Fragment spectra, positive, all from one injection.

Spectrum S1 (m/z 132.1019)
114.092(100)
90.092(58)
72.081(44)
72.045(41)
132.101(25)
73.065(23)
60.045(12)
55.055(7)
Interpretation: Composition C6H14NO2+; not identified further.
Peaks:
132.101 = precursor
114.092 = C6H12NO+
90.092 = C4H12NO+
73.065 = C4H9O+
72.081 = C4H10N+
72.045 = C3H6NO+
60.045 = C2H6NO+
55.055 = C4H7+
Structure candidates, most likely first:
0.11 N-(4-hydroxybutyl)acetamide, CC(=O)NCCCCO as [M+H]+
0.04 Caprolactone, O=C1CCCCCO1 as [M+NH4]+
0.85 other

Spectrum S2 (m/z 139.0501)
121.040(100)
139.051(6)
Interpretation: C6H7N2O2+; most likely C6H6N2O2 as [M+H]+. No structure assigned.
Peaks:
139.051 = precursor
121.040 = C6H5N2O+
Structure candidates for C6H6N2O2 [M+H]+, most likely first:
0.33 2-aminonicotinic acid, Nc1ncccc1C(=O)O
0.05 Nicoxamat, O=C(NO)c1cccnc1
0.62 other

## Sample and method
Acquired on: LTQ-FT
